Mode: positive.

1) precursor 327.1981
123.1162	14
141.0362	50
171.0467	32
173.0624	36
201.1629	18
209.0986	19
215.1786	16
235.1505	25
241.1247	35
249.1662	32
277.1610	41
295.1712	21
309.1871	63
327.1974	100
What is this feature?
Ion formula C18H31O3S+; adduct and structure open. RT = 272 s

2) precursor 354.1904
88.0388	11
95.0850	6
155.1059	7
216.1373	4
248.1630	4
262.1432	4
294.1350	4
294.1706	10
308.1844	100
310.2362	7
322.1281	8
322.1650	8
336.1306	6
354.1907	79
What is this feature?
Fragments: 308.1844 C17H26NO4+, 155.1059 C9H15O2+, 95.0850 C7H11+, 88.0388 C3H6NO2+. C18H28NO6+; most likely C18H27NO6 as [M+H]+. No structure assigned. RT = 275 s

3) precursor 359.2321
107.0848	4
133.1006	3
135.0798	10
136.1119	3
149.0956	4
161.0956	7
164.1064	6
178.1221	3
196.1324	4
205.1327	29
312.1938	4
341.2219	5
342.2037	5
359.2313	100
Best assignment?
Assigned ions: 342.2037 C21H28NO3+, 205.1327 C12H17N2O+, 164.1064 C10H14NO+, 161.0956 C11H13O+, 135.0798 C9H11O+, 107.0848 C8H11+. Ion formula C21H31N2O3+; adduct and structure open. RT = 281 s

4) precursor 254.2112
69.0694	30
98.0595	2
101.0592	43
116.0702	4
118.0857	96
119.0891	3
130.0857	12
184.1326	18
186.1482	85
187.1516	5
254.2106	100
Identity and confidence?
Ion formula C15H28NO2+; adduct and structure open. RT = 296 s

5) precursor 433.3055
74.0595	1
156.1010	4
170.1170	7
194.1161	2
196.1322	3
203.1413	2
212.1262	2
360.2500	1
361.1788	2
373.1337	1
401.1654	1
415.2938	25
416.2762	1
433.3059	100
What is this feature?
Assigned ions: 415.2938 C25H39N2O3+, 170.1170 C9H16NO2+. Ion formula C25H41N2O4+; adduct and structure open. RT = 297 s

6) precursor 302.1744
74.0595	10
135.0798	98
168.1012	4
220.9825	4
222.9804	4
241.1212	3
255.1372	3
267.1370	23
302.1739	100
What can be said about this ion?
Main product ions: 267.1370 C18H19O2+, 135.0798 C9H11O+, 74.0595 C3H8NO+. Ion formula C18H24NO3+; adduct and structure open. RT = 299 s

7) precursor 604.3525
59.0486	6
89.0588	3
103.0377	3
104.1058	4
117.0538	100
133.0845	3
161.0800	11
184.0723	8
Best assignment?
C26H54NO14+; most likely C26H50O14 as [M+NH4]+. No structure assigned. RT = 313 s.
Ranked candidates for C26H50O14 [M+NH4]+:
  CCOC(=O)CCOCCOCCOCCOCCOCCOCCOCCOCCOCCOCC(=O)OC, p=46%
  COC(=O)CCOCCOCCOCCOCCOCCOCCOCCOCCOCCOCCC(=O)OC, p=14%
  something else, p=40%

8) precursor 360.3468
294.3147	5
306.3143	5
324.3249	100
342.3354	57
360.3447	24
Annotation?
C21H46NO3+; most likely C21H45NO3 as [M+H]+. No structure assigned. RT = 331 s

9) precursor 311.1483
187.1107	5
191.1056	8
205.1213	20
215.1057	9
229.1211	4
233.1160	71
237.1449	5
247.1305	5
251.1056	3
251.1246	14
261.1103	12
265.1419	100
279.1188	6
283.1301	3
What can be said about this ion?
C16H23O6+; most likely C16H22O6 as [M+H]+. No structure assigned. RT = 344 s

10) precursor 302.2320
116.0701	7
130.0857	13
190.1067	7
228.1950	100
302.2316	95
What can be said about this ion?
Ion formula C16H32NO4+; adduct and structure open. RT = 347 s

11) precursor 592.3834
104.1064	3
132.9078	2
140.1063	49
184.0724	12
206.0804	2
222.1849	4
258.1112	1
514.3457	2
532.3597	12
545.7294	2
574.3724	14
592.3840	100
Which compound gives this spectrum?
Ion formula C33H54NO8+; adduct and structure open. RT = 361 s

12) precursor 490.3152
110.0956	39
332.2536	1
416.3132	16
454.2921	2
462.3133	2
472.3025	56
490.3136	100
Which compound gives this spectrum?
Fragments: 472.3025 C28H42NO5+, 416.3132 C26H42NO3+, 110.0956 C7H12N+. Ion formula C28H44NO6+; adduct and structure open. RT = 364 s.
Ranked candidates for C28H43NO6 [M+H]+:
  Borrelidin, CC1CC(C)CC(C)C(O)C(C#N)=CC=CCC(C2CCCC2C(=O)O)OC(=O)CC(O)C(C)C1, p=14%
  something else, p=86%

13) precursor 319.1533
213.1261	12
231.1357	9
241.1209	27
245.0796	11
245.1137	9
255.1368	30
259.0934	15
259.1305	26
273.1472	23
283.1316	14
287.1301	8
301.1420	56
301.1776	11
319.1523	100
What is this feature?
Main product ions: 301.1420 C18H21O4+, 259.1305 C16H19O3+, 255.1368 C17H19O2+, 241.1209 C16H17O2+. Ion formula C18H23O5+; adduct and structure open. RT = 365 s

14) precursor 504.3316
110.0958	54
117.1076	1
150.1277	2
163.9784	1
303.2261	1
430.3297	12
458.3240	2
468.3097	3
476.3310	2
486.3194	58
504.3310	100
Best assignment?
C29H46NO6+; most likely C29H45NO6 as [M+H]+. No structure assigned. RT = 369 s

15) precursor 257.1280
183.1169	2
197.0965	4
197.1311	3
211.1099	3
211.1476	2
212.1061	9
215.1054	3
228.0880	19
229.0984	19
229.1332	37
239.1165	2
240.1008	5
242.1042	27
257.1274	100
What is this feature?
Ion formula C15H17N2O2+; adduct and structure open. RT = 386 s

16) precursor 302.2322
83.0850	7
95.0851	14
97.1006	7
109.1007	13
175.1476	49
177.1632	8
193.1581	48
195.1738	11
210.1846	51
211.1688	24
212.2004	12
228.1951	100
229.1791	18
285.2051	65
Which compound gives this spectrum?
Main product ions: 285.2051 C16H29O4+, 228.1951 C13H26NO2+, 210.1846 C13H24NO+, 175.1476 C13H19+. Ion formula C16H32NO4+; adduct and structure open. RT = 390 s

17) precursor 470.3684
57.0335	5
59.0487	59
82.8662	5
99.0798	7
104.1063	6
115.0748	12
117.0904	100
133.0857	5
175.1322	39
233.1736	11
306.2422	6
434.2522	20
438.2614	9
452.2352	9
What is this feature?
Fragments: 117.0904 C6H13O2+, 59.0487 C3H7O+. C23H52NO8+; most likely C23H48O8 as [M+NH4]+. No structure assigned. RT = 391 s.
Ranked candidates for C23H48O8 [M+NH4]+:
  CCOCC(C)OCC(C)OCC(C)OCC(C)OCC(C)OCC(C)OCC(C)O, p=18%
  CCOC(C)COC(C)COC(C)COC(C)COC(C)COC(C)COC(C)CO, p=18%
  something else, p=64%

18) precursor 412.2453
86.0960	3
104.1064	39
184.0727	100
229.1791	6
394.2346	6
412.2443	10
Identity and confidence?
Peaks explained: 394.2346 C18H37NO6P+, 229.1791 C13H25O3+, 184.0727 C5H15NO4P+, 104.1064 C5H14NO+. LPC 10:0, C18H38NO7P, [M+H]+; lysophosphatidylcholine by its class-specific fragments. RT = 395 s

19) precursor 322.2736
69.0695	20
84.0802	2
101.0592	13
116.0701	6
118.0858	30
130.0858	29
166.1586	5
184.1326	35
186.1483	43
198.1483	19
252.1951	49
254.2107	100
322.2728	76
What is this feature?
Main product ions: 254.2107 C15H28NO2+, 252.1951 C15H26NO2+, 186.1483 C10H20NO2+. C20H36NO2+; most likely C20H35NO2 as [M+H]+. No structure assigned. RT = 402 s

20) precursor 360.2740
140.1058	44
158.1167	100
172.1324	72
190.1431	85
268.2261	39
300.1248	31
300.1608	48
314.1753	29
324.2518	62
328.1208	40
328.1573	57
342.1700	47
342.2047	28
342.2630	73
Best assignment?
Assigned ions: 342.2630 C19H36NO4+, 324.2518 C19H34NO3+, 190.1431 C9H20NO3+, 172.1324 C9H18NO2+, 158.1167 C8H16NO2+, 140.1058 C8H14NO+. C19H38NO5+; most likely C19H37NO5 as [M+H]+. No structure assigned. RT = 403 s

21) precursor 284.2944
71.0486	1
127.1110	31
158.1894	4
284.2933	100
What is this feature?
Main product ions: 158.1894 C10H24N+, 127.1110 C8H15O+. Ion formula C18H38NO+; adduct and structure open. RT = 422 s

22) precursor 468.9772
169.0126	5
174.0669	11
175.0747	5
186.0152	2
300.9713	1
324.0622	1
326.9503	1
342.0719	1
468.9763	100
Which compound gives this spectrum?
No annotation. RT = 423 s

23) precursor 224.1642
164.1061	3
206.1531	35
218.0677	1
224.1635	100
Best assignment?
Ion formula C13H22NO2+; adduct and structure open. RT = 424 s

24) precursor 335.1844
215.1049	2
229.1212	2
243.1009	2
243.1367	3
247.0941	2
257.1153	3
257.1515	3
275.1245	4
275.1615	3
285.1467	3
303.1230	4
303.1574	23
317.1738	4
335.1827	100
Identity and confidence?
Ion formula C19H27O5+; adduct and structure open. RT = 440 s

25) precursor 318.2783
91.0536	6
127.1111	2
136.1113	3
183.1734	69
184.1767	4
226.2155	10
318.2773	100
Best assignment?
Ion formula C21H36NO+; adduct and structure open. RT = 444 s

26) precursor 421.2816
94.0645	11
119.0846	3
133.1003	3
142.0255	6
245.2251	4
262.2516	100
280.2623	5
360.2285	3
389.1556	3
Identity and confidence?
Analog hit: Sphingosyl PE (d18:1) | CCCCCCCCCCCCCC=CC(O)C(N)COP(=O)([O-])OCC[NH3+] | [M+H]+ | delta -2.0157 | -H2. Likely C20H41N2O5P, observed as [M+H]+. Treat the relationship as a lead only. RT = 445 s

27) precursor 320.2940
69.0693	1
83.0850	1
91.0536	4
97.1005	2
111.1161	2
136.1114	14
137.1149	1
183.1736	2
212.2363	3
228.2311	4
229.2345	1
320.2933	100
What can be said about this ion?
Ion formula C21H38NO+; adduct and structure open. RT = 446 s

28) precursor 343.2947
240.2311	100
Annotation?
Ion formula C19H39N2O3+; adduct and structure open. RT = 449 s

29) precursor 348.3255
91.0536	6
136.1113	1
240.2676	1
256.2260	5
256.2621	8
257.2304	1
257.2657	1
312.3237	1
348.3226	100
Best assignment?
C23H42NO+; most likely C23H42NO as [M]+. No structure assigned. RT = 451 s.
Ranked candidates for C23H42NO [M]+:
  CCCCCCCCCCCCC(O)C[N+](C)(C)Cc1ccccc1 (in silico), p=7%
  CCCCCCCCCCCCCC(O)[N+](C)(C)Cc1ccccc1 (in silico), p=4%
  benzyl-(1-hydroxytetradecan-2-yl)-dimethylazanium, CCCCCCCCCCCCC(CO)[N+](C)(C)Cc1ccccc1, p=3%
  C[N+](C)(CCCCCCCCCCCCCCO)Cc1ccccc1 (in silico), p=3%
  something else, p=83%

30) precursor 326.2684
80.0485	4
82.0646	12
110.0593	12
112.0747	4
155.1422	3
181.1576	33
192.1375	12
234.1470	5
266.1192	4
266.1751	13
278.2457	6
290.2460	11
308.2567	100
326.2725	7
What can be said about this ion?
Assigned ions: 308.2567 C19H34NO2+, 181.1576 C12H21O+, 110.0593 C6H8NO+, 82.0646 C5H8N+. Ion formula C19H36NO3+; adduct and structure open. RT = 451 s

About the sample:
Source given for the study: environmental samples
Acquired on: LTQ Orbitrap Elite
Material: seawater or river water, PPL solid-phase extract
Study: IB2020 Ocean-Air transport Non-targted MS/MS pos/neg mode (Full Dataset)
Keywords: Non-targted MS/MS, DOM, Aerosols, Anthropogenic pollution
